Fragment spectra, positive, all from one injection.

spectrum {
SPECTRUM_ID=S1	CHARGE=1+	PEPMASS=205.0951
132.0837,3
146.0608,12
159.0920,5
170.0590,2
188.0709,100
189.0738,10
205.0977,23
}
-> Neutral formula C11H12N2O2 ([M+H]+); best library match Tryptophan, SMILES NC(Cc1c[nH]c2ccccc12)C(=O)O. Could also be O=C(O)CNCc1c[nH]c2ccccc12. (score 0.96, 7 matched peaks). RT = 81 s.
Peak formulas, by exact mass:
  146.0608 = C9H8NO+ (C2H5NO lost)
  159.0920 = C10H11N2+ (CH2O2 lost)
  170.0590 = C11H8NO+ (H2O + NH3 lost)
  188.0709 = C11H10NO2+ (NH3 lost)
  205.0977 = precursor

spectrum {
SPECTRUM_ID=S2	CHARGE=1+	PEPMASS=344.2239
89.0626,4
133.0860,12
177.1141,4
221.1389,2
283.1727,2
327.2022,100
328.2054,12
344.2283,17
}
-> C14H30O8, seen as [M+NH4]+; assigned to heptaethylene glycol, OCCOCCOCCOCCOCCOCCOCCO. Class: Organooxygen compounds. Confidence 0.97. RT = 135 s.
Ranked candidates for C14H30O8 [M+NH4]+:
  heptaethylene glycol, OCCOCCOCCOCCOCCOCCOCCO: 0.97
  other: 0.03
Peak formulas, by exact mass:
  133.0860 = C6H13O3+
  327.2022 = C14H31O8+ (NH3 lost)
  344.2283 = precursor

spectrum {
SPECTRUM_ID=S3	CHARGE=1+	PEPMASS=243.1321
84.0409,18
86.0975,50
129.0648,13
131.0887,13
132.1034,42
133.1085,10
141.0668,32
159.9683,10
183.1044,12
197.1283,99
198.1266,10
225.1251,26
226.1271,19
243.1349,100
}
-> C11H19N2O4+; most likely C11H18N2O4 as [M+H]+. No structure assigned. Class: Carboxylic acids and derivatives. Confidence 0.81. RT = 143 s.
Ranked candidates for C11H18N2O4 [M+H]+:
  3-(5-butan-2-yl-3,6-dioxopiperazin-2-yl)propanoic acid, CCC(C)C1NC(=O)C(CCC(=O)O)NC1=O: 0.07
  PyroglutamylIsoleucine, CCC(C)C(NC(=O)C1CCC(=O)N1)C(=O)O: 0.06
  Pyroglutamylleucine, CC(C)CC(NC(=O)C1CCC(=O)N1)C(=O)O: 0.05
  other: 0.82
Peak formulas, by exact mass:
  86.0975 = C5H12N+ (C6H7NO4 lost)
  129.0648 = C5H9N2O2+ (C6H10O2 lost)
  132.1034 = C6H14NO2+ (C5H5NO2 lost)
  141.0668 = C6H9N2O2+ (C5H10O2 lost)
  197.1283 = C10H17N2O2+ (CH2O2 lost)
  225.1251 = C11H17N2O3+ (H2O lost)
  243.1349 = precursor

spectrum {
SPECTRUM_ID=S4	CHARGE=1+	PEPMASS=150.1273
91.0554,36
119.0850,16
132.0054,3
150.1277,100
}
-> Ion formula C10H16N+; adduct and structure open. Confidence 1.00. RT = 151 s.
Peak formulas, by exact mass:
  91.0554 = C7H7+ (C3H9N lost)
  119.0850 = C9H11+ (CH5N lost)
  150.1277 = precursor

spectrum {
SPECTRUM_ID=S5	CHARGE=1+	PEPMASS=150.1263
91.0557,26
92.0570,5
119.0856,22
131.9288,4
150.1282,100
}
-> Ion formula C10H16N+; adduct and structure open. Confidence 0.92. RT = 165 s.
Peak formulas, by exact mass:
  91.0557 = C7H7+ (C3H9N lost)
  119.0856 = C9H11+ (CH5N lost)
  150.1282 = precursor

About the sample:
Sample origin: Homo sapiens
Instrument: maXis
Preparation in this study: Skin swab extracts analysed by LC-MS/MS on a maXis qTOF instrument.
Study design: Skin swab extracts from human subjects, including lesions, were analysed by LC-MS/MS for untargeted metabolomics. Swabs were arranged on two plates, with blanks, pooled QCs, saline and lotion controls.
Material: skin swab extract
Study: skin swabs
Repository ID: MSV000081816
